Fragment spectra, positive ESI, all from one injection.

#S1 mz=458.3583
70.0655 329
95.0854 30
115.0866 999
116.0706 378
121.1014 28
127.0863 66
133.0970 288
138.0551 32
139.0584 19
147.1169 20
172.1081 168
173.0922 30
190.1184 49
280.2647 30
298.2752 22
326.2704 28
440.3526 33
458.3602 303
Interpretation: Ion C24H48N3O5+, likely [M+H]+ of C24H47N3O5; structure open. Class: Carboxylic acids and derivatives. tR 339 s.
Candidates for C24H47N3O5 [M+H]+, with the chance of each: CCCCCCCCCCCCCCC(O)CC(=O)NCC(=O)NC(CCCN)C(=O)O (in silico), p=0.22; other, p=0.78
Peak assignments: 458.3602: C24H48N3O5+ precursor; 190.1184: C7H16N3O3+; 172.1081: C7H14N3O2+; 133.0970: C5H13N2O2+; 127.0863: C6H11N2O+; 116.0706: C5H10NO2+; 115.0866: C5H11N2O+; 70.0655: C4H8N+

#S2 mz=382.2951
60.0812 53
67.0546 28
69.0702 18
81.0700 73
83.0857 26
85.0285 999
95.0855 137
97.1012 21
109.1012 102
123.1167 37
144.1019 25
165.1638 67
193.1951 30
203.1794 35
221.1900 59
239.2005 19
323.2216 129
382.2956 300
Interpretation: [M+H]+ of CAR 15:2, C22H39NO4 (rule-based lipid annotation). tR 351 s.
Peak assignments: 382.2956: C22H40NO4+ precursor; 323.2216: C19H31O4+ loss of C3H9N; 221.1900: C15H25O+ loss of C7H15NO3; 165.1638: C12H21+; 109.1012: C8H13+; 95.0855: C7H11+; 85.0285: C4H5O2+; 81.0700: C6H9+; 60.0812: C3H10N+

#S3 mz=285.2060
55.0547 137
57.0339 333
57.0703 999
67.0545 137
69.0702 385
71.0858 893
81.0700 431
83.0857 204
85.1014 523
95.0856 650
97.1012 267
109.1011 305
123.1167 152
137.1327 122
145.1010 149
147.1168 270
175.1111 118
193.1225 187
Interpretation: Ion formula C16H29O4+; adduct and structure open. tR 338 s.
Peak assignments: 147.1168: C11H15+ loss of C5H14O4; 145.1010: C11H13+ loss of C5H16O4; 137.1327: C10H17+ loss of C6H12O4; 123.1167: C9H15+ loss of C7H14O4; 109.1011: C8H13+ loss of C8H16O4; 97.1012: C7H13+ loss of C9H16O4; 95.0856: C7H11+ loss of C9H18O4; 85.1014: C6H13+; 83.0857: C6H11+; 81.0700: C6H9+; 71.0858: C5H11+; 69.0702: C5H9+; 67.0545: C5H7+; 57.0703: C4H9+; 57.0339: C3H5O+; 55.0547: C4H7+

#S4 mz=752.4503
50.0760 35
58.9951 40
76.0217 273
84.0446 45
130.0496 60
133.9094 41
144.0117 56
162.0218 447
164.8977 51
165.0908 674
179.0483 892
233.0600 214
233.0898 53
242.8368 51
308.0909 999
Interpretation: Ion formula C39H66N3O9S+; adduct and structure open. tR 381 s.
Peak assignments: 233.0600: C16H9O2+; 165.0908: C10H13O2+; 162.0218: C5H8NO3S+; 144.0117: C5H6NO2S+; 130.0496: C5H8NO3+; 84.0446: C4H6NO+; 76.0217: C2H6NS+; 58.9951: C2H3S+

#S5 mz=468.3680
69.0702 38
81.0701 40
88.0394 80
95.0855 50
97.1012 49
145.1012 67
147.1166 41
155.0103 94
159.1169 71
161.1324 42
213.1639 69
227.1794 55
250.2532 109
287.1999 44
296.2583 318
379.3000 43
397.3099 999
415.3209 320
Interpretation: Ion formula C27H50NO5+; adduct and structure open. Class: Steroids and steroid derivatives. tR 352 s.
Peak assignments: 415.3209: C27H43O3+ loss of 2 H2O + NH3; 397.3099: C27H41O2+ loss of H9NO3; 379.3000: C27H39O+ loss of H11NO4; 296.2583: C18H34NO2+ loss of C9H16O3; 250.2532: C17H32N+; 227.1794: C17H23+; 213.1639: C16H21+; 161.1324: C12H17+; 159.1169: C12H15+; 147.1166: C11H15+; 145.1012: C11H13+; 97.1012: C7H13+; 95.0855: C7H11+; 81.0701: C6H9+

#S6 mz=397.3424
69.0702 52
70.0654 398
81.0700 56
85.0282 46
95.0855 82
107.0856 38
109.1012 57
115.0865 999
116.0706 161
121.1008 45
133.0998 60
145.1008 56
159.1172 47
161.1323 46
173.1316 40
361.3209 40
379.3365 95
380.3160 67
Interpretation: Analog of FA 16:1 amide of ornithine; mass difference +28.0313, +C2H4. So [M+H]+ of C23H44N2O3. Probably C2H4 more (chain two carbons longer, or two methyls); the site is not known. The formula is firmer than the structure. tR 376 s.
Peak assignments: 380.3160: C23H42NO3+ loss of NH3; 361.3209: C23H41N2O+ loss of 2 H2O; 173.1316: C13H17+; 161.1323: C12H17+; 159.1172: C12H15+; 145.1008: C11H13+; 121.1008: C9H13+; 116.0706: C5H10NO2+; 115.0865: C5H11N2O+; 109.1012: C8H13+; 107.0856: C8H11+; 95.0855: C7H11+; 81.0700: C6H9+; 70.0654: C4H8N+; 69.0702: C5H9+

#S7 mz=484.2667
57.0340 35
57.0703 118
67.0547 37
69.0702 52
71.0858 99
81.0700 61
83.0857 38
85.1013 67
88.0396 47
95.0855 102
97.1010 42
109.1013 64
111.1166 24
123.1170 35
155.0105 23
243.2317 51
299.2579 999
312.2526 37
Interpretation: Ion formula C21H43NO9P+; adduct and structure open. Class: Glycerophospholipids. tR 338 s.
Peak assignments: 299.2579: C18H35O3+ loss of C3H8NO6P; 243.2317: C15H31O2+; 109.1013: C8H13+; 97.1010: C7H13+; 95.0855: C7H11+; 88.0396: C3H6NO2+; 85.1013: C6H13+; 81.0700: C6H9+; 71.0858: C5H11+; 69.0702: C5H9+; 57.0703: C4H9+

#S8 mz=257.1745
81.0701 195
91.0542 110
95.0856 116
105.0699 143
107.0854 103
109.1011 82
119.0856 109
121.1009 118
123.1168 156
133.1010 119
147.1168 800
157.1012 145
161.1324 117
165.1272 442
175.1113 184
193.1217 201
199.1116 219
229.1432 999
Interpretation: Ion C14H25O4+, likely [M+H]+ of C14H24O4; structure open. Class: Fatty Acyls. tR 328 s.
Peak assignments: 229.1432: C12H21O4+ loss of C2H4; 193.1217: C12H17O2+ loss of C2H8O2; 175.1113: C12H15O+ loss of C2H10O3; 165.1272: C11H17O+ loss of C3H8O3; 161.1324: C12H17+ loss of C2H8O4; 157.1012: C12H13+ loss of C2H12O4; 147.1168: C11H15+ loss of C3H10O4; 133.1010: C10H13+ loss of C4H12O4; 123.1168: C9H15+ loss of C5H10O4; 121.1009: C9H13+ loss of C5H12O4; 119.0856: C9H11+ loss of C5H14O4; 109.1011: C8H13+ loss of C6H12O4; 107.0854: C8H11+ loss of C6H14O4; 105.0699: C8H9+ loss of C6H16O4; 95.0856: C7H11+ loss of C7H14O4; 91.0542: C7H7+ loss of C7H18O4; 81.0701: C6H9+ loss of C8H16O4

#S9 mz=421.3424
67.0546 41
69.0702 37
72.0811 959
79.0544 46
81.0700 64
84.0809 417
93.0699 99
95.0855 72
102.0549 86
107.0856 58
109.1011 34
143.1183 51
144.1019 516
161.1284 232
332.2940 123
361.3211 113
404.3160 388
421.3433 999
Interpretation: Best ion formula, uncertain: C25H45N2O3+. tR 340 s.
Peak assignments: 421.3433: C25H45N2O3+ precursor; 404.3160: C25H42NO3+ loss of NH3; 361.3211: C23H41N2O+ loss of C2H4O2; 332.2940: C22H38NO+ loss of C3H7NO2; 161.1284: C7H17N2O2+; 144.1019: C7H14NO2+; 143.1183: C7H15N2O+; 107.0856: C8H11+; 102.0549: C4H8NO2+; 95.0855: C7H11+; 93.0699: C7H9+; 84.0809: C5H10N+; 81.0700: C6H9+; 79.0544: C6H7+; 72.0811: C4H10N+; 67.0546: C5H7+

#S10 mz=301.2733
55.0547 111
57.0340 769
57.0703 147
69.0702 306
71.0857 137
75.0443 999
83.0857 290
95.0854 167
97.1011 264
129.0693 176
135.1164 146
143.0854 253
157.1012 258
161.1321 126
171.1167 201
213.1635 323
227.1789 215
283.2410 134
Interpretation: Ion C18H37O3+, likely [M+H]+ of C18H36O3; structure open. tR 385 s.
Peak assignments: 161.1321: C12H17+ loss of C6H20O3; 135.1164: C10H15+ loss of C8H22O3; 97.1011: C7H13+; 95.0854: C7H11+; 83.0857: C6H11+; 75.0443: C3H7O2+; 71.0857: C5H11+; 69.0702: C5H9+; 57.0703: C4H9+; 57.0340: C3H5O+; 55.0547: C4H7+

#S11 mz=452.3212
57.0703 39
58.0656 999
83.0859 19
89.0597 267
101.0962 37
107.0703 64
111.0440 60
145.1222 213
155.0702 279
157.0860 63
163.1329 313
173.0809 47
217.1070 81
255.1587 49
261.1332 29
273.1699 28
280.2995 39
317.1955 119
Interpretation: Ion formula C22H46NO8+; adduct and structure open. tR 387 s.
Peak assignments: 217.1070: C10H17O5+; 173.0809: C8H13O4+; 163.1329: C8H19O3+; 157.0860: C8H13O3+; 155.0702: C8H11O3+; 145.1222: C8H17O2+; 111.0440: C6H7O2+; 107.0703: C4H11O3+; 89.0597: C4H9O2+

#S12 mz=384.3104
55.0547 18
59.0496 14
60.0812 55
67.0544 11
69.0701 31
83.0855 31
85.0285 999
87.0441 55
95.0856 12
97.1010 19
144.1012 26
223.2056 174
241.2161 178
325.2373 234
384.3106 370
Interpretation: Lipid: CAR 15:1 (C22H41NO4, [M+H]+). tR 372 s.
Peak assignments: 384.3106: C22H42NO4+ precursor; 325.2373: C19H33O4+ loss of C3H9N; 241.2161: C15H29O2+ loss of C7H13NO2; 223.2056: C15H27O+ loss of C7H15NO3; 87.0441: C4H7O2+; 85.0285: C4H5O2+; 60.0812: C3H10N+

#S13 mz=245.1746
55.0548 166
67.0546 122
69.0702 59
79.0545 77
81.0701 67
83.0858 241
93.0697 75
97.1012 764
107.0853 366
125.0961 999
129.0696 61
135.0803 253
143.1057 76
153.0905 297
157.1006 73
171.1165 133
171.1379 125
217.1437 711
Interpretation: Neutral formula C13H24O4 ([M+H]+); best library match Diethyl azelate, SMILES CCOC(=O)CCCCCCCC(=O)OCC. Belongs to Fatty Acyls. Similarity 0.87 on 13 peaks. tR 365 s.
Peak assignments: 217.1437: C11H21O4+ loss of C2H4; 171.1379: C10H19O2+ (piece *CCCCCCCC(=O)OCC); 143.1057: C8H15O2+ (piece *CCCCCC(=O)OCC); 125.0961: C8H13O+ loss of C5H12O3; 107.0853: C8H11+ loss of C5H14O4; 97.1012: C7H13+ loss of C6H12O4; 93.0697: C7H9+ loss of C6H16O4; 83.0858: C6H11+ loss of C7H14O4; 81.0701: C6H9+ loss of C7H16O4

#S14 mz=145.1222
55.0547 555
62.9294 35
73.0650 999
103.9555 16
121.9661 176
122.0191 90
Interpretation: Ion formula C8H17O2+; adduct and structure open. tR 365 s.
Peak assignments: 73.0650: C4H9O+ loss of C4H8O; 55.0547: C4H7+ loss of C4H10O2

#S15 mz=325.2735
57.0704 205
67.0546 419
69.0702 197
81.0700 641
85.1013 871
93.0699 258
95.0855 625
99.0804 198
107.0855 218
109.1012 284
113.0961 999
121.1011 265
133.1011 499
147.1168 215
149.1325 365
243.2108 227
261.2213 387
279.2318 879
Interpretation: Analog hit: FA 18:1;O2 | [M+H-H2O]+ | delta +28.0313 | +C2H4. Ion formula C20H37O3+. Likely change: C2H4 more (chain two carbons longer, or two methyls). The formula is firmer than the structure. tR 339 s.
Peak assignments: 279.2318: C18H31O2+ loss of C2H6O; 261.2213: C18H29O+ loss of C2H8O2; 243.2108: C18H27+ loss of C2H10O3; 149.1325: C11H17+ loss of C9H20O3; 147.1168: C11H15+ loss of C9H22O3; 133.1011: C10H13+ loss of C10H24O3; 121.1011: C9H13+; 113.0961: C7H13O+; 109.1012: C8H13+; 107.0855: C8H11+; 99.0804: C6H11O+; 95.0855: C7H11+; 93.0699: C7H9+; 85.1013: C6H13+; 81.0700: C6H9+; 69.0702: C5H9+; 67.0546: C5H7+; 57.0704: C4H9+

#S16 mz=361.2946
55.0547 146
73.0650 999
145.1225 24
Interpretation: Ion formula C20H41O5+; adduct and structure open. tR 365 s.
Peak assignments: 73.0650: C4H9O+; 55.0547: C4H7+

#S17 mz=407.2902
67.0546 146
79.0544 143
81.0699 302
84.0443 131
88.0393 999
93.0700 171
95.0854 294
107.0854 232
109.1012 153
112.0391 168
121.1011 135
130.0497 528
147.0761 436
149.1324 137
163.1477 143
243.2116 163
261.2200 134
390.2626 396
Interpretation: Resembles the [M+H]+ spectrum of FA 18:3 amide of asparagine (m/z 393.2748); the precursor differs by +CH2. That gives C23H38N2O4 ([M+H]+). The formula is firmer than the structure. tR 369 s.
Peak assignments: 390.2626: C23H36NO4+ loss of NH3; 243.2116: C18H27+ loss of C5H12N2O4; 163.1477: C12H19+; 149.1324: C11H17+; 147.0761: C5H11N2O3+; 130.0497: C5H8NO3+; 121.1011: C9H13+; 109.1012: C8H13+; 107.0854: C8H11+; 95.0854: C7H11+; 93.0700: C7H9+; 88.0393: C3H6NO2+; 84.0443: C4H6NO+; 81.0699: C6H9+; 79.0544: C6H7+; 67.0546: C5H7+

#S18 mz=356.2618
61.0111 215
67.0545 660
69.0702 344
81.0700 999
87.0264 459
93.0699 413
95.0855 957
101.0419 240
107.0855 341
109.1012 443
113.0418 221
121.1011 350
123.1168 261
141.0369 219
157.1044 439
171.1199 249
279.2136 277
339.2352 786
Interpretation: Ion C20H38NO2S+; neutral C20H37NO2S, RDBE 3; structure open. tR 357 s.
Peak assignments: 339.2352: C20H35O2S+ loss of NH3; 279.2136: C18H31S+ loss of C2H7NO2; 171.1199: C10H19S+ loss of C10H19NO2; 157.1044: C9H17S+ loss of C11H21NO2; 141.0369: C7H9OS+; 123.1168: C9H15+; 121.1011: C9H13+; 113.0418: C6H9S+; 109.1012: C8H13+; 107.0855: C8H11+; 101.0419: C5H9S+; 95.0855: C7H11+; 93.0699: C7H9+; 87.0264: C4H7S+; 81.0700: C6H9+; 69.0702: C5H9+; 67.0545: C5H7+; 61.0111: C2H5S+

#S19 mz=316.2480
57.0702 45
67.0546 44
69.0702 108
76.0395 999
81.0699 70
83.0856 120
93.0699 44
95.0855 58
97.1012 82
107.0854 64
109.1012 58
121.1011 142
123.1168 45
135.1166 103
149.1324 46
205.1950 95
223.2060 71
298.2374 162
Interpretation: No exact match. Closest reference: 3-hydroxyhexadecanoyl glycine, CCCCCCCCCCCCCC(O)CC(=O)NCC(=O)O ([M+H]+ 330.2639), shifted by -14.0157 (-CH2). Ion C17H34NO4+, neutral C17H33NO4. Likely change: one CH2 fewer (demethylated form or lower homolog). tR 370 s.
Peak assignments: 298.2374: C17H32NO3+ loss of H2O; 223.2060: C15H27O+ loss of C2H7NO3; 205.1950: C15H25+ loss of C2H9NO4; 149.1324: C11H17+ loss of C6H17NO4; 135.1166: C10H15+ loss of C7H19NO4; 123.1168: C9H15+ loss of C8H19NO4; 121.1011: C9H13+ loss of C8H21NO4; 109.1012: C8H13+; 107.0854: C8H11+; 97.1012: C7H13+; 95.0855: C7H11+; 93.0699: C7H9+; 83.0856: C6H11+; 81.0699: C6H9+; 76.0395: C2H6NO2+; 69.0702: C5H9+; 67.0546: C5H7+; 57.0702: C4H9+

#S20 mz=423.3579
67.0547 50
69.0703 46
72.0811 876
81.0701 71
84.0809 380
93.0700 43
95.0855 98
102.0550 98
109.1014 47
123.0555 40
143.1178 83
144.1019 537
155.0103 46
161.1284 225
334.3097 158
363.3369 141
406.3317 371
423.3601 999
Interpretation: Ion C25H47N2O3+, likely [M+H]+ of C25H46N2O3; structure open. tR 355 s.
Peak assignments: 423.3601: C25H47N2O3+ precursor; 406.3317: C25H44NO3+ loss of NH3; 363.3369: C23H43N2O+ loss of C2H4O2; 334.3097: C22H40NO+ loss of C3H7NO2; 161.1284: C7H17N2O2+; 144.1019: C7H14NO2+; 143.1178: C7H15N2O+; 123.0555: C6H7N2O+; 109.1014: C8H13+; 102.0550: C4H8NO2+; 95.0855: C7H11+; 93.0700: C7H9+; 84.0809: C5H10N+; 81.0701: C6H9+; 72.0811: C4H10N+; 69.0703: C5H9+; 67.0547: C5H7+

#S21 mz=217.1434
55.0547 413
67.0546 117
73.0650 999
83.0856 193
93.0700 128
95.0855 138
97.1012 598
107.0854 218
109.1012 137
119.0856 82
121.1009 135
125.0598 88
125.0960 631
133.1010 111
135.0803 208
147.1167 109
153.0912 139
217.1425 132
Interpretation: Ion formula C11H21O4+; adduct and structure open. This ion alone may not settle the call. tR 366 s.
Peak assignments: 217.1425: C11H21O4+ precursor; 153.0912: C9H13O2+ loss of C2H8O2; 135.0803: C9H11O+ loss of C2H10O3; 133.1010: C10H13+ loss of CH8O4; 125.0960: C8H13O+ loss of C3H8O3; 121.1009: C9H13+ loss of C2H8O4; 119.0856: C9H11+ loss of C2H10O4; 109.1012: C8H13+ loss of C3H8O4; 107.0854: C8H11+ loss of C3H10O4; 97.1012: C7H13+ loss of C4H8O4; 95.0855: C7H11+ loss of C4H10O4; 93.0700: C7H9+ loss of C4H12O4; 83.0856: C6H11+ loss of C5H10O4; 73.0650: C4H9O+ loss of C7H12O3; 67.0546: C5H7+ loss of C6H14O4; 55.0547: C4H7+ loss of C7H14O4

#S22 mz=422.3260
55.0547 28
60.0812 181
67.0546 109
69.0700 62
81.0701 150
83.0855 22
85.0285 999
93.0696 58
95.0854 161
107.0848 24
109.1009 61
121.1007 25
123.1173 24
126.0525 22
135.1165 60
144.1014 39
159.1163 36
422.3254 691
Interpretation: Ion formula C25H44NO4+; adduct and structure open. Class: Fatty Acyls. tR 375 s.
Peak assignments: 422.3254: C25H44NO4+ precursor; 135.1165: C10H15+; 109.1009: C8H13+; 95.0854: C7H11+; 93.0696: C7H9+; 85.0285: C4H5O2+; 81.0701: C6H9+; 69.0700: C5H9+; 67.0546: C5H7+; 60.0812: C3H10N+

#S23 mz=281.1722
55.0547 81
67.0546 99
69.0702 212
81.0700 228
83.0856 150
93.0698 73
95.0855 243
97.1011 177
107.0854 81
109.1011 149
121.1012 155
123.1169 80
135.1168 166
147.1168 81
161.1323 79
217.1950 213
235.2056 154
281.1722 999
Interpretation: Ion formula C14H26NaO4+; adduct and structure open. This ion alone may not settle the call. tR 342 s.
Peak assignments: 281.1722: C14H26NaO4+ precursor; 161.1323: C12H17+ loss of C2H9NaO4; 147.1168: C11H15+ loss of C3H11NaO4; 135.1168: C10H15+ loss of C4H11NaO4; 123.1169: C9H15+ loss of C5H11NaO4; 121.1012: C9H13+ loss of C5H13NaO4; 109.1011: C8H13+ loss of C6H13NaO4; 107.0854: C8H11+ loss of C6H15NaO4; 97.1011: C7H13+ loss of C7H13NaO4; 95.0855: C7H11+ loss of C7H15NaO4; 93.0698: C7H9+ loss of C7H17NaO4; 83.0856: C6H11+ loss of C8H15NaO4; 81.0700: C6H9+; 69.0702: C5H9+; 67.0546: C5H7+; 55.0547: C4H7+

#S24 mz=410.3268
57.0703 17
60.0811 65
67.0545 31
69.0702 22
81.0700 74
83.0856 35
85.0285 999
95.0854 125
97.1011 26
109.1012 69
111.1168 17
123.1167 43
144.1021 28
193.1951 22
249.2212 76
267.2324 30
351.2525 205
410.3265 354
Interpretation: Lipid: CAR 17:2 (C24H43NO4, [M+H]+). tR 386 s.
Peak assignments: 410.3265: C24H44NO4+ precursor; 351.2525: C21H35O4+ loss of C3H9N; 249.2212: C17H29O+ loss of C7H15NO3; 123.1167: C9H15+; 109.1012: C8H13+; 95.0854: C7H11+; 85.0285: C4H5O2+; 81.0700: C6H9+; 60.0811: C3H10N+

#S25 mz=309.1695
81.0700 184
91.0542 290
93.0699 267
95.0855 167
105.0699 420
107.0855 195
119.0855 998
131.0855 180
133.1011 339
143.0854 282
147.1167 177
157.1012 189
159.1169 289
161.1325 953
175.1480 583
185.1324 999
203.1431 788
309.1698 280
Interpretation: Ion formula C17H25O5+; adduct and structure open. tR 343 s.
Peak assignments: 309.1698: C17H25O5+ precursor; 203.1431: C14H19O+ loss of C3H6O4; 185.1324: C14H17+ loss of C3H8O5; 175.1480: C13H19+ loss of C4H6O5; 161.1325: C12H17+ loss of C5H8O5; 159.1169: C12H15+ loss of C5H10O5; 157.1012: C12H13+ loss of C5H12O5; 147.1167: C11H15+ loss of C6H10O5; 143.0854: C11H11+ loss of C6H14O5; 133.1011: C10H13+ loss of C7H12O5; 131.0855: C10H11+ loss of C7H14O5; 119.0855: C9H11+ loss of C8H14O5; 107.0855: C8H11+; 105.0699: C8H9+; 95.0855: C7H11+; 93.0699: C7H9+; 91.0542: C7H7+; 81.0700: C6H9+

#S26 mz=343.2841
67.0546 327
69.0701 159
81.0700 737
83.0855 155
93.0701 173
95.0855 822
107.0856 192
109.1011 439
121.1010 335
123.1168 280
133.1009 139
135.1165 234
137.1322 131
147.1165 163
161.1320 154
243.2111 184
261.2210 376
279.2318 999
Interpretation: Level 3: related to FA 18:2 ethyl ester, with +H2O2 (+34.0055 Da). So [M+H]+ of C20H38O4. The link is tentative. tR 396 s.
Peak assignments: 279.2318: C18H31O2+ loss of C2H8O2; 161.1320: C12H17+ loss of C8H22O4; 147.1165: C11H15+ loss of C9H24O4; 137.1322: C10H17+; 135.1165: C10H15+; 133.1009: C10H13+; 123.1168: C9H15+; 121.1010: C9H13+; 109.1011: C8H13+; 107.0856: C8H11+; 95.0855: C7H11+; 93.0701: C7H9+; 83.0855: C6H11+; 81.0700: C6H9+

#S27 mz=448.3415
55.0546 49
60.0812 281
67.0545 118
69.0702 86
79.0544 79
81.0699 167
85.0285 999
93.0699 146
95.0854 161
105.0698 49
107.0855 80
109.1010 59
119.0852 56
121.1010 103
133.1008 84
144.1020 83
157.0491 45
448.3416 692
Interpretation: [M+H]+ of CAR 20:4, C27H45NO4; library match, given at the level the spectrum supports. (acylcarnitine). tR 393 s.
Peak assignments: 448.3416: C27H46NO4+ precursor; 157.0491: C7H9O4+; 144.1020: C7H14NO2+; 133.1008: C10H13+; 121.1010: C9H13+; 119.0852: C9H11+; 109.1010: C8H13+; 107.0855: C8H11+; 105.0698: C8H9+; 95.0854: C7H11+; 93.0699: C7H9+; 85.0285: C4H5O2+; 81.0699: C6H9+; 79.0544: C6H7+; 69.0702: C5H9+; 67.0545: C5H7+; 60.0812: C3H10N+; 55.0546: C4H7+

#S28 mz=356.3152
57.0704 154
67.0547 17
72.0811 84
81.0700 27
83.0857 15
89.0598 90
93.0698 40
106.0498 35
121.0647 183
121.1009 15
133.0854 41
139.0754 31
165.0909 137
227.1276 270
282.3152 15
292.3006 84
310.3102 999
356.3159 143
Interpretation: Ion C21H42NO3+, likely [M+H]+ of C21H41NO3; structure open. tR 390 s.
Peak assignments: 356.3159: C21H42NO3+ precursor; 310.3102: C20H40NO+ loss of CH2O2; 292.3006: C20H38N+ loss of CH2O2 + H2O; 165.0909: C10H13O2+ loss of C11H29NO; 121.0647: C8H9O+; 93.0698: C7H9+; 72.0811: C4H10N+; 57.0704: C4H9+

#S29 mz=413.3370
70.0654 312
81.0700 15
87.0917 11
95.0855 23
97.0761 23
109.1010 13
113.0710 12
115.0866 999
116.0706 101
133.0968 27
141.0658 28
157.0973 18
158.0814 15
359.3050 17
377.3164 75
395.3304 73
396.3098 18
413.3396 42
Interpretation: Ion C23H45N2O4+, likely [M+H]+ of C23H44N2O4; structure open. Class: Carboxylic acids and derivatives. tR 340 s.
Peak assignments: 413.3396: C23H45N2O4+ precursor; 377.3164: C23H41N2O2+ loss of 2 H2O; 116.0706: C5H10NO2+; 115.0866: C5H11N2O+; 70.0654: C4H8N+

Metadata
Source given for the study: environmental samples
Acquired on: Q Exactive
Preparation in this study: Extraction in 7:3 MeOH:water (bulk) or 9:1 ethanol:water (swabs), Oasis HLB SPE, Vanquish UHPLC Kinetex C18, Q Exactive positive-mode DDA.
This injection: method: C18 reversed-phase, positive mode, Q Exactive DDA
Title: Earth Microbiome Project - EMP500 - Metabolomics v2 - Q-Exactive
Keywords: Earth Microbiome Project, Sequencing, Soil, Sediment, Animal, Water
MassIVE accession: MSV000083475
